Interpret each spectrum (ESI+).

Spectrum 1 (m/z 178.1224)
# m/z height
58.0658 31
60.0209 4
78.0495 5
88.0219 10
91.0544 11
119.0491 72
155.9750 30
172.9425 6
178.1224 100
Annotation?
Composition C11H16NO+; not identified further. Retention time: 2.4 min.
Peaks:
- 178.1224 = C11H16NO+ (precursor)
- 119.0491 = C8H7O+
- 91.0544 = C7H7+
- 58.0658 = C3H8N+
Structure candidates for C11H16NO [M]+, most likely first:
- 0.23 trimethyl(phenacyl)azanium, C[N+](C)(C)CC(=O)c1ccccc1
- 0.18 (3-formylphenyl)methyl-trimethylazanium, C[N+](C)(C)Cc1cccc(C=O)c1
- 0.17 (2-formylphenyl)methyl-trimethylazanium, C[N+](C)(C)Cc1ccccc1C=O
- 0.04 (4-formylphenyl)methyl-trimethylazanium, C[N+](C)(C)Cc1ccc(C=O)cc1
- 0.38 none of these

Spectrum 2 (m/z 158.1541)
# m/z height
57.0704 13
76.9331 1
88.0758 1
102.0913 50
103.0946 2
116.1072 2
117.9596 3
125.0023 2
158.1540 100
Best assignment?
Ion C9H20NO+, likely [M+H]+ of C9H19NO; structure open. Retention time: 4.6 min.
Peaks:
- 158.1540 = C9H20NO+ (precursor)
- 102.0913 = C5H12NO+
- 57.0704 = C4H9+

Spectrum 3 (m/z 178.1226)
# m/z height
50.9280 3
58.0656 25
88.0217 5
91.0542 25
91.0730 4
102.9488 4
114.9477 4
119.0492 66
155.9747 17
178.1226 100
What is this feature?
Composition C11H16NO+; not identified further. Retention time: 1.9 min.
Peaks:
- 178.1226 = C11H16NO+ (precursor)
- 119.0492 = C8H7O+
- 91.0542 = C7H7+
- 58.0656 = C3H8N+
Structure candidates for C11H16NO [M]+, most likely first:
- 0.27 (3-formylphenyl)methyl-trimethylazanium, C[N+](C)(C)Cc1cccc(C=O)c1
- 0.27 (2-formylphenyl)methyl-trimethylazanium, C[N+](C)(C)Cc1ccccc1C=O
- 0.16 trimethyl(phenacyl)azanium, C[N+](C)(C)CC(=O)c1ccccc1
- 0.04 (4-formylphenyl)methyl-trimethylazanium, C[N+](C)(C)Cc1ccc(C=O)cc1
- 0.26 none of these

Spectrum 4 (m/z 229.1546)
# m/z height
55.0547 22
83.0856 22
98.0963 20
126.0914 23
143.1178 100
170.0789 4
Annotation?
Ion C11H21N2O3+, likely [M+H]+ of C11H20N2O3; structure open. Retention time: 5.0 min.
Peaks:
- 143.1178 = C7H15N2O+
- 126.0914 = C7H12NO+
- 98.0963 = C6H12N+
- 83.0856 = C6H11+
- 55.0547 = C4H7+

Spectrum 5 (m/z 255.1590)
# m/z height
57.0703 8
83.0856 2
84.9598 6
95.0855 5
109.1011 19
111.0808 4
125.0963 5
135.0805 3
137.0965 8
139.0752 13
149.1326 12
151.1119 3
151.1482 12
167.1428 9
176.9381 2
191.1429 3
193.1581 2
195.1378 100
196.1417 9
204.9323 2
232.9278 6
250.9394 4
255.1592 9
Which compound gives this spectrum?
Ion C14H23O4+, likely [M+H]+ of C14H22O4; structure open. Retention time: 4.8 min.
Peaks:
- 255.1592 = C14H23O4+ (precursor)
- 195.1378 = C12H19O2+
- 167.1428 = C11H19O+
- 151.1482 = C11H19+
- 149.1326 = C11H17+
- 139.0752 = C8H11O2+
- 137.0965 = C9H13O+
- 125.0963 = C8H13O+
- 111.0808 = C7H11O+
- 109.1011 = C8H13+
- 95.0855 = C7H11+
- 57.0703 = C4H9+

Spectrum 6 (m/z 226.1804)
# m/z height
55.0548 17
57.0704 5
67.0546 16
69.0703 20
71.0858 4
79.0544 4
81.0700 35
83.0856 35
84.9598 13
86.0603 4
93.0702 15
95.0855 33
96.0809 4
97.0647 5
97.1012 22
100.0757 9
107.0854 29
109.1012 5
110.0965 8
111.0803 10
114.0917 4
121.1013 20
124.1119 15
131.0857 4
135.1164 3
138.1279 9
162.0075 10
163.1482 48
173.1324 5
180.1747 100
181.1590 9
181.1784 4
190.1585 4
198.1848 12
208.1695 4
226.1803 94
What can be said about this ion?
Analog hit: FA 13:1;O2 | [M+H-H2O]+ | delta -0.9840 | +HN -O. That gives C13H24NO2+. Probably O replaced by NH (such as acid to amide); the site is not known. Treat the relationship as a lead only. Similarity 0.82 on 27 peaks. Retention time: 4.3 min.
Peaks:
- 226.1803 = C13H24NO2+ (precursor)
- 181.1590 = C12H21O+
- 180.1747 = C12H22N+
- 163.1482 = C12H19+
- 138.1279 = C9H16N+
- 135.1164 = C10H15+
- 124.1119 = C8H14N+
- 121.1013 = C9H13+
- 114.0917 = C6H12NO+
- 111.0803 = C7H11O+
- 110.0965 = C7H12N+
- 109.1012 = C8H13+
- 107.0854 = C8H11+
- 100.0757 = C5H10NO+
- 97.1012 = C7H13+
- 97.0647 = C6H9O+
- 96.0809 = C6H10N+
- 95.0855 = C7H11+
- 93.0702 = C7H9+
- 83.0856 = C6H11+
- 81.0700 = C6H9+
- 79.0544 = C6H7+
- 71.0858 = C5H11+
- 69.0703 = C5H9+
- 67.0546 = C5H7+
- 57.0704 = C4H9+
- 55.0548 = C4H7+

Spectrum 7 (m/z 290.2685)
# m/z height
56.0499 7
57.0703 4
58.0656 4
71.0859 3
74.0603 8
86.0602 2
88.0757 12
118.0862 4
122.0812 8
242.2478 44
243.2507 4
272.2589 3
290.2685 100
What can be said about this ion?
Composition C16H36NO3+; not identified further. Likely class: Organonitrogen compounds. Retention time: 5.1 min.
Peaks:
- 290.2685 = C16H36NO3+ (precursor)
- 272.2589 = C16H34NO2+
- 242.2478 = C15H32NO+
- 122.0812 = C4H12NO3+
- 118.0862 = C5H12NO2+
- 88.0757 = C4H10NO+
- 86.0602 = C4H8NO+
- 74.0603 = C3H8NO+
- 71.0859 = C5H11+
- 58.0656 = C3H8N+
- 57.0703 = C4H9+
- 56.0499 = C3H6N+

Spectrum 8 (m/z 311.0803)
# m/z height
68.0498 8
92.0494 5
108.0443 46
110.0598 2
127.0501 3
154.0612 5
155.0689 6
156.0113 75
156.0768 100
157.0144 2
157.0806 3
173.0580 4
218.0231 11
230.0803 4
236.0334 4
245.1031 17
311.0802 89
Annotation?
Level 2: Sulfadimethoxine | C12H14N4O4S | [M+H]+ | COc1cc(NS(=O)(=O)c2ccc(N)cc2)nc(OC)n1 Alternative with the same formula: Sulfadoxine (COc1ncnc(NS(=O)(=O)c2ccc(N)cc2)c1OC). Belongs to Benzene and substituted derivatives. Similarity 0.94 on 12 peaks. Retention time: 3.6 min.
Peaks:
- 311.0802 = C12H15N4O4S+ (precursor)
- 245.1031 = C12H13N4O2+
- 218.0231 = C6H8N3O4S+
- 156.0768 = C6H10N3O2+
- 156.0113 = C6H6NO2S+
- 154.0612 = C6H8N3O2+
- 127.0501 = C5H7N2O2+
- 110.0598 = C6H8NO+
- 108.0443 = C6H6NO+
- 92.0494 = C6H6N+

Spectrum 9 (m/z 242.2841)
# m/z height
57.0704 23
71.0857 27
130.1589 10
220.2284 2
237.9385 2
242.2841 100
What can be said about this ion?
Composition C16H36N+; not identified further. Likely class: Organonitrogen compounds. Retention time: 5.4 min.
Peaks:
- 242.2841 = C16H36N+ (precursor)
- 130.1589 = C8H20N+
- 71.0857 = C5H11+
- 57.0704 = C4H9+

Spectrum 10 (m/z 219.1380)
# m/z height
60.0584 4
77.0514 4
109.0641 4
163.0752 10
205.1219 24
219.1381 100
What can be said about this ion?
Composition C14H19O2+; not identified further. Retention time: 5.0 min.
Peaks:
- 219.1381 = C14H19O2+ (precursor)
- 205.1219 = C13H17O2+
- 163.0752 = C10H11O2+
- 109.0641 = C7H9O+
Structure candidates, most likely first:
- 0.08 8,8-dimethyl-3,4,9,10-tetrahydro-2H-pyrano[2,3-f]chromene, CC1(C)CCc2c(ccc3c2OCCC3)O1 as [M+H]+
- 0.04 2-methoxy-2,5,7,8-tetramethyl-3,4-dihydrochromen-6-ol, COC1(C)CCc2c(C)c(O)c(C)c(C)c2O1 as [M+H-H2O]+
- 0.03 2,2,7-trimethyl-5,8-dimethylidene-3,4-dihydrochromen-6-ol, C=c1c(O)c(C)c(=C)c2c1CCC(C)(C)O2 as [M+H]+
- 0.85 none of these

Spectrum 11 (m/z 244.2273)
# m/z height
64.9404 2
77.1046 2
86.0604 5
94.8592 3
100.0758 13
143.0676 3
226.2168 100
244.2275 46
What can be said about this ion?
Ion C14H30NO2+, likely [M+H]+ of C14H29NO2; structure open. Retention time: 4.4 min.
Peaks:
- 244.2275 = C14H30NO2+ (precursor)
- 226.2168 = C14H28NO+
- 100.0758 = C5H10NO+
- 86.0604 = C4H8NO+

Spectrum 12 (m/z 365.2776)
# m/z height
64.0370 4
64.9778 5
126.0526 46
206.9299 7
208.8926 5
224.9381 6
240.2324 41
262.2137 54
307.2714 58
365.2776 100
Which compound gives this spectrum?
[M+Na]+ of C19H38N2O3: Lauramidopropyl betaine, CCCCCCCCCCCC(=O)NCCC[N+](C)(C)CC(=O)[O-], or an isomer much like it. Likely class: Carboxylic acids and derivatives. Retention time: 4.9 min.
Peaks:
- 365.2776 = C19H38N2NaO3+ (precursor)
- 307.2714 = C17H36N2NaO+
- 262.2137 = C15H29NNaO+
- 240.2324 = C15H30NO+
- 126.0526 = C4H9NNaO2+
Structure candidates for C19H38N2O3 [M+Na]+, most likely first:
- 0.93 Lauramidopropyl betaine, CCCCCCCCCCCC(=O)NCCC[N+](C)(C)CC(=O)[O-]
- 0.07 none of these

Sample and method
Source given for the study: C57BL/6N
Mass spectrometer: Q Exactive
Preparation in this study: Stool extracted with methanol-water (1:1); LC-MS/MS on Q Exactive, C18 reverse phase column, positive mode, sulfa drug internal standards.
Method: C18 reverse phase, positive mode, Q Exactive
Latitude and longitude as deposited: 42.06 N, 87.67 W
Extract: methanol-water (1:1)
Material: drinking water
Time: necropsy
Title: ONR Primary - Stool
MassIVE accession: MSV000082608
